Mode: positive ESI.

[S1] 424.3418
424.341:999[C25H46NO4+ (precursor)] 422.324:59 390.136:18 263.237:20[C18H31O+] 245.226:40[C18H29+] 215.178:15[C16H23+] 207.167:14 204.971:15 163.055:15 151.146:14 144.100:43 123.118:36 123.079:15 87.033:20 85.029:251[C4H5O2+] 84.887:15 84.089:15 83.085:29[C6H11+]
Assignment: Ion formula C25H46NO4+; adduct and structure open. Class: Fatty Acyls. (p = 1.00). It comes off at 459 s.

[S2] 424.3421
424.342:999[C25H46NO4+ (precursor)] 422.328:28 421.802:8 365.289:7 263.236:8[C18H31O+] 227.120:7 205.095:8 163.154:8 149.135:7 144.102:39[C7H14NO2+] 138.135:7 121.103:12 117.061:8 91.055:8 86.034:15 85.028:156[C4H5O2+] 83.085:15[C6H11+] 79.054:9[C6H7+]
Assignment: Ion formula C25H46NO4+; adduct and structure open. Class: Fatty Acyls. (p = 0.99). It comes off at 460 s.

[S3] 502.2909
502.291:999[C23H46NNaO7P+ (precursor)] 500.327:48 499.794:64 499.375:97 499.346:76 499.303:37 475.211:53 460.249:70 459.249:452[C21H41NaO7P+ (C2H5N lost)] 441.236:113[C21H39NaO6P+ (C2H7NO lost)] 363.290:57 361.270:85[C21H38NaO3+] 340.299:45 339.293:165 195.003:55[C3H9NaO6P+] 184.069:40 176.997:45 146.000:37[C4H5NO3P+]
Assignment: Ion formula C23H46NNaO7P+; adduct and structure open. Class: Glycerophospholipids. (p = 0.99). It comes off at 460 s.

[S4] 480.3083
480.308:999[C23H47NO7P+ (precursor)] 463.301:48 462.298:238[C23H45NO6P+ (H2O lost)] 420.257:15 419.255:48[C21H40O6P+ (C2H7NO lost)] 341.294:18 340.293:151 339.289:803[C21H39O3+] 309.298:15 308.296:68[C20H38NO+] 265.253:12 216.063:44[C5H15NO6P+] 198.051:10 173.022:9 155.010:17 142.027:9 124.016:9 104.106:17
Assignment: [M+H]+ of LPE 18:1, C23H46NO7P (rule-based lipid annotation). Double-bond position and branching are not determined. It comes off at 461 s.

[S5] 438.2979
438.298:999[C21H45NO6P+ (precursor)] 422.341:6 421.290:13 420.290:55 396.258:7 395.253:28 364.261:41[C18H39NO4P+ (C3H6O2 lost)] 297.278:6 285.301:28 284.296:93[C18H38NO+] 268.289:8 267.289:69 266.285:432[C18H36N+] 198.052:17[C5H13NO5P+] 155.012:32 142.028:16 98.985:9[H4O4P+] 84.080:6[C5H10N+]
Assignment: Tentative: LPE O-16:1 (C21H44NO6P, [M+H]+). The chain is known only by its carbons and double bonds. It comes off at 461 s.

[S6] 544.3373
544.337:999[C26H52NNaO7P+ (precursor)] 542.367:17 541.824:19 541.345:21 541.322:21 522.354:27 486.267:84 485.264:534[C23H43NaO7P+ (C3H9N lost)] 441.245:17 340.295:17 339.292:44 185.079:18 184.073:297 146.980:76 135.120:17 125.001:29 104.107:313[C5H14NO+] 86.096:53[C5H12N+]
Assignment: [M+Na]+ of C26H52NO7P. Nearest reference: LPC 18:1; the fit is partial. (lysophosphatidylcholine). It comes off at 462 s.

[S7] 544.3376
544.337:999[C26H52NNaO7P+ (precursor)] 542.317:37 541.832:21 541.330:83 523.356:13 487.263:20 486.267:108 485.263:581[C23H43NaO7P+ (C3H9N lost)] 340.291:21 339.292:67[C24H37N+•] 339.226:14 185.078:13 184.073:178 146.981:89[C2H5NaO4P+] 135.116:14[C10H15+] 105.109:25 104.107:286[C5H14NO+] 86.096:45[C5H12N+]
Assignment: C26H52NO7P, [M+Na]+: LPC 18:1 or an isomer (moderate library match). Belongs to lysophosphatidylcholine. It comes off at 463 s.

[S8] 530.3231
528.331:252 522.357:140 515.693:62 391.309:127 390.310:179 389.304:999[C25H41O3+] 389.248:59 387.292:107 358.310:73[C24H40NO+] 240.097:62 216.065:62[C12H10NO3+] 184.073:137[C5H15NO4P+] 133.100:61 104.105:58 95.086:78[C7H11+] 93.069:59[C7H9+] 91.052:58 81.069:65
Assignment: Ion formula C27H49NO7P+; adduct and structure open. Class: Glycerophospholipids. (p = 0.99). It comes off at 463 s.

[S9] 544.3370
544.336:999[C26H52NNaO7P+ (precursor)] 542.331:30 541.828:21 541.333:69 522.362:11 487.269:15 486.266:111 485.263:352[C23H43NaO7P+ (C3H9N lost)] 441.232:14 369.342:10 340.299:10 339.287:38 184.072:96 146.982:50[C2H5NaO4P+] 131.091:9 104.107:202[C5H14NO+] 87.099:10 86.096:17[C5H12N+]
Assignment: Ion C26H52NNaO7P+, likely [M+Na]+ of C26H52NO7P; structure open. Class: Glycerophospholipids. (p = 0.96). It comes off at 464 s.

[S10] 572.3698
572.369:520[C30H55NO7P+ (precursor)] 570.399:27 570.347:137 569.345:51 552.342:31 524.334:29 522.361:35 389.312:39 335.143:27 331.162:28 203.183:31 185.077:75 184.073:999[C5H15NO4P+] 131.084:38 113.138:29 106.048:39 104.107:57[C5H14NO+] 79.054:33
Assignment: lysophosphatidylcholine; LPC 22:4; C30H54NO7P; [M+H]+. Double-bond position and branching are not determined. It comes off at 466 s.

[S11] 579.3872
403.280:204 402.343:125 387.356:95 386.347:331 385.348:999[C27H45O+] 368.319:111 367.338:553[C27H43+] 275.233:101 259.237:127 259.207:153 257.234:131 245.228:95 241.194:157[C18H25+] 221.191:111[C15H25O+] 187.152:153 141.019:163[C6H5O4+] 135.119:145 133.101:165[C10H13+]
Assignment: Ion formula C33H55O8+; adduct and structure open. Class: Steroids and steroid derivatives. (p = 0.95). It comes off at 469 s.

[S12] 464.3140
464.314:999[C23H47NO6P+ (precursor)] 448.318:6 447.308:12 446.304:46[C23H45NO5P+ (H2O lost)] 423.289:7 421.281:9 391.283:8 390.278:28[C20H41NO4P+ (C3H6O2 lost)] 327.292:22 311.312:15 310.312:80[C20H40NO+] 293.305:50 292.301:190[C20H38N+] 198.054:20[C5H13NO5P+] 173.022:20 155.012:21 98.984:9[H4O4P+] 97.102:6
Assignment: Ion C23H47NO6P+, likely [M+H]+ of C23H46NO6P; structure open. Class: Glycerophospholipids. (p = 0.97). It comes off at 473 s.
Structure candidates for C23H46NO6P [M+H]+, most likely first: CCCCCC=CCC=CCCCCCCCCNCCOP(=O)(O)OCC(O)CO (in silico): 0.14; something else: 0.86

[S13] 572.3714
572.369:999[C30H55NO7P+ (precursor)] 570.354:66 570.295:33 569.359:23 556.366:19 554.355:56 522.358:19 300.192:17 279.232:16 258.110:24 231.953:18 186.080:29 185.077:34 184.074:816[C5H15NO4P+] 145.100:19 125.000:83[C2H6O4P+] 104.107:224[C5H14NO+] 86.097:25
Assignment: Fragments are those of a lysophosphatidylcholine. Mass fits LPC 22:4, C30H54NO7P, as [M+H]+. It comes off at 473 s.

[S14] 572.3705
572.371:999[C30H55NO7P+ (precursor)] 570.348:56 554.340:37 553.341:26 536.334:21 490.332:20 413.272:23 397.393:18 327.225:17 215.141:21 205.161:31 185.078:35 184.074:557[C5H15NO4P+] 166.062:25[C5H13NO3P+] 133.097:19 124.998:20 104.107:142[C5H14NO+] 86.095:35
Assignment: Lipid: LPC 22:4 (C30H54NO7P, [M+H]+). It comes off at 474 s.

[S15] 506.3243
506.326:571[C25H49NO7P+ (precursor)] 504.310:28 503.328:47 489.314:47 488.313:66[C25H47NO6P+ (H2O lost)] 445.278:29 366.306:76 365.304:448[C23H41O3+] 334.311:112[C22H40NO+] 327.284:37 240.100:39 216.065:42[C12H10NO3+] 184.074:999[C5H15NO4P+] 155.012:27 149.138:42 124.999:165[C2H6O4P+] 121.103:33 104.106:470[C5H14NO+]
Assignment: Ion formula C25H49NO7P+; adduct and structure open. Class: Glycerophospholipids. (p = 0.99). It comes off at 474 s.

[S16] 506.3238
506.324:760[C25H49NO7P+ (precursor)] 504.403:34 503.332:52 492.352:41 489.318:55 488.313:256[C25H47NO6P+ (H2O lost)] 445.270:55[C23H42O6P+ (C2H7NO lost)] 367.312:34 366.308:121 365.304:532[C23H41O3+] 337.276:34 334.311:67[C22H40NO+] 216.066:60[C12H10NO3+] 184.074:999[C5H15NO4P+] 125.000:120[C2H6O4P+] 105.113:38 104.107:583[C5H14NO+] 86.095:97
Assignment: Ion formula C25H49NO7P+; adduct and structure open. Class: Glycerophospholipids. (p = 0.99). It comes off at 475 s.

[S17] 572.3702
572.370:887[C30H55NO7P+ (precursor)] 570.382:51 555.369:32 554.357:102[C30H53NO6P+ (H2O lost)] 542.346:30 532.400:27 510.382:35 500.336:30 292.296:37 270.047:26 227.176:48 185.077:46 184.075:999 160.045:35 149.098:33 126.009:30 125.000:188[C2H6O4P+] 104.107:172[C5H14NO+]
Assignment: Lipid: LPC 22:4 (C30H54NO7P, [M+H]+). Double-bond position and branching are not determined. It comes off at 475 s.

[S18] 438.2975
438.298:999[C23H45KNO4+ (precursor)] 436.361:69 436.312:63 420.253:72 312.263:211 311.389:67 311.258:798[C19H35O3+] 283.178:105 281.094:84 266.286:548 266.239:63 189.162:87 184.189:94 183.042:240[C7H12KO3+] 155.011:135[C5H8KO3+] 127.014:59 110.071:86 85.028:87[C4H5O2+]
Assignment: Ion formula C23H45KNO4+; adduct and structure open. This ion alone may not settle the call. (p = 0.92). It comes off at 475 s.

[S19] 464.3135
464.314:999[C23H47NO6P+ (precursor)] 447.297:20 446.306:56 421.264:8 390.278:24[C20H41NO4P+ (C3H6O2 lost)] 327.289:13[C20H39O3+] 311.316:17 310.311:102[C20H40NO+] 293.304:50 292.300:253[C20H38N+] 249.254:7 198.054:24[C5H13NO5P+] 173.022:23 155.010:13[C3H8O5P+] 142.027:20[C2H9NO4P+] 130.047:11 109.100:8 98.985:9
Assignment: Ion C23H47NO6P+, likely [M+H]+ of C23H46NO6P; structure open. Class: Glycerophospholipids. (p = 0.96). It comes off at 478 s.
Structure candidates for C23H46NO6P [M+H]+, most likely first: CCCCCC=CCC=CCCCCCCCCNCCOP(=O)(O)OCC(O)CO (in silico): 0.14; something else: 0.86

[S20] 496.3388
496.339:998[C24H51NO7P+ (precursor)] 494.324:44 478.331:37 353.300:88 340.290:23 339.289:62[C21H39O3+] 313.277:47 308.274:24 258.111:46[C8H21NO6P+] 225.065:24 223.075:66 185.078:33 184.074:999[C5H15NO4P+] 137.133:24 136.079:31 124.997:34 104.107:190[C5H14NO+] 86.096:39
Assignment: LPC 16:0, C24H50NO7P, [M+H]+; lysophosphatidylcholine by its class-specific fragments. It comes off at 480 s.

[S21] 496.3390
496.341:999[C24H51NO7P+ (precursor)] 494.326:56 494.293:14 478.323:63 440.209:15 354.307:20 353.304:56[C22H41O3+] 340.295:24 339.289:49[C21H39O3+] 322.311:15 313.271:29 223.073:40[C8H16O5P+] 185.076:30 184.073:543[C5H15NO4P+] 184.042:14 155.009:23 104.107:133[C5H14NO+] 86.096:14
Assignment: [M+H]+ of LPC 16:0, C24H50NO7P (rule-based lipid annotation). The spectrum gives chain length, not branching or attachment site. It comes off at 481 s.

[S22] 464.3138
464.313:999[C23H47NO6P+ (precursor)] 462.281:9 448.311:14 446.306:46 421.270:17[C21H42O6P+ (C2H5N lost)] 391.273:10 390.277:15[C20H41NO4P+ (C3H6O2 lost)] 311.315:13 310.309:43[C20H40NO+] 293.302:40 292.298:233[C20H38N+] 173.023:22 155.011:36 151.149:10 142.027:16[C2H9NO4P+] 130.052:17 123.116:16[C9H15+] 122.029:11
Assignment: Ion C23H47NO6P+, likely [M+H]+ of C23H46NO6P; structure open. Class: Glycerophospholipids. (p = 0.92). It comes off at 483 s.
Structure candidates for C23H46NO6P [M+H]+, most likely first: CCCCCC=CCC=CCCCCCCCCNCCOP(=O)(O)OCC(O)CO (in silico): 0.14; something else: 0.86

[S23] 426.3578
426.358:999[C25H48NO4+ (precursor)] 424.341:140 424.223:16 407.255:17 367.284:51[C22H39O4+ (C3H9N lost)] 350.227:16 337.189:19 333.227:15 303.224:15 299.266:22 283.189:21 266.255:16 263.249:31 183.044:17 181.164:16 144.102:43[C7H14NO2+] 85.102:17[C6H13+] 85.029:182[C4H5O2+]
Assignment: Level 3: CAR 18:1 | C25H47NO4 | [M+H]+. Double-bond position and branching are not determined. It comes off at 491 s.

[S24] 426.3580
426.357:999[C25H48NO4+ (precursor)] 424.339:78 424.235:8 393.812:8 387.306:8 368.296:12 367.285:42[C22H39O4+ (C3H9N lost)] 325.178:9 311.228:8 269.176:8 265.259:10 181.164:8 174.786:8 144.104:22 139.148:8 121.105:8 97.100:10 85.028:209[C4H5O2+]
Assignment: Ion formula C25H48NO4+; adduct and structure open. Class: Fatty Acyls. (p = 0.99). It comes off at 492 s.

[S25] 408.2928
408.293:330[C24H42NO2S+ (precursor)] 273.257:137[C20H33+] 217.196:74[C16H25+] 205.202:95 204.184:69 189.168:99 163.149:114 149.134:191 147.119:63 136.042:999[C4H10NO2S+] 135.116:235[C10H15+] 123.118:92[C9H15+] 121.104:109 119.089:69[C6H15S+] 109.101:152[C8H13+] 95.087:73 93.070:69[C7H9+] 81.069:335[C6H9+]
Assignment: Ion C24H42NO2S+, likely [M+H]+ of C24H41NO2S; structure open. Class: Prenol lipids. (p = 0.92). It comes off at 492 s.
Structure candidates for C24H41NO2S [M+H]+, most likely first: COC(=O)C(N)CSCC=C(C)CCC=C(C)CCC=C(C)CCC=C(C)C: 0.33; COC(=O)C(CS)NCC=C(C)CCC=C(C)CCC=C(C)CCC=C(C)C: 0.05; COC(=O)C(N)CSC(C=C(C)CCC=C(C)C)CC=C(C)CCC=C(C)C: 0.03; something else: 0.59

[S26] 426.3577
426.357:999[C25H48NO4+ (precursor)] 424.342:31 368.286:8 368.253:8 367.283:34[C22H39O4+ (C3H9N lost)] 299.258:19[C18H35O3+] 297.209:8 269.183:11 265.251:15 255.161:10 163.150:12 144.102:42[C7H14NO2+] 123.118:8 97.101:8 95.085:11[C7H11+] 87.032:8 86.030:7 85.028:256[C4H5O2+]
Assignment: Level 3: CAR 18:1 | C25H47NO4 | [M+H]+. It comes off at 494 s.

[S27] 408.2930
408.292:528[C24H42NO2S+ (precursor)] 273.261:199[C17H37S+] 205.196:232[C15H25+] 177.162:135 163.146:94 149.132:399[C11H17+] 147.116:106[C11H15+] 137.044:101 136.043:999[C4H10NO2S+] 130.049:93 123.116:110[C9H15+] 121.099:126 119.014:85 111.120:85 109.100:150 107.085:126[C8H11+] 95.085:325[C7H11+] 81.070:380[C6H9+]
Assignment: Ion C24H42NO2S+, likely [M+H]+ of C24H41NO2S; structure open. Class: Prenol lipids. (p = 0.92). It comes off at 495 s.
Structure candidates for C24H41NO2S [M+H]+, most likely first: COC(=O)C(N)CSCC=C(C)CCC=C(C)CCC=C(C)CCC=C(C)C: 0.33; COC(=O)C(CS)NCC=C(C)CCC=C(C)CCC=C(C)CCC=C(C)C: 0.05; COC(=O)C(N)CSC(C=C(C)CCC=C(C)C)CC=C(C)CCC=C(C)C: 0.03; something else: 0.59

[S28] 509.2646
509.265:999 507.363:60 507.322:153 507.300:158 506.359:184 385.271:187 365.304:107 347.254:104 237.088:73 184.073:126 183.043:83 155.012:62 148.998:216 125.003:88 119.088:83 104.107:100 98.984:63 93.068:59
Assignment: Not annotated. It comes off at 495 s.

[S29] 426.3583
426.358:999[C25H48NO4+ (precursor)] 424.345:27 368.282:11 367.287:21 283.190:6 269.174:11[C15H25O4+] 265.256:11 256.171:7 255.154:9 241.145:7 144.101:30 121.097:7 109.103:16 97.101:8 95.084:7 87.037:7 86.032:18 85.028:255[C4H5O2+]
Assignment: Fragments are those of a acylcarnitine. Mass fits CAR 18:1, C25H47NO4, as [M+H]+. Double-bond position and branching are not determined. It comes off at 496 s.

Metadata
Sample origin: Mus musculus
Acquired on: maXis
Sample: strain: C57Bl/6; time: 11 months; antibiotics: ampicillin, vancomycin, neomycin, metronidazole; extract: ethanol-water (9:1); treatment: high-fat diet; method: reverse phase C18, ESI positive, maXis Impact HD; health: NASH, obesity, HCC, ABX; material: feces
Title: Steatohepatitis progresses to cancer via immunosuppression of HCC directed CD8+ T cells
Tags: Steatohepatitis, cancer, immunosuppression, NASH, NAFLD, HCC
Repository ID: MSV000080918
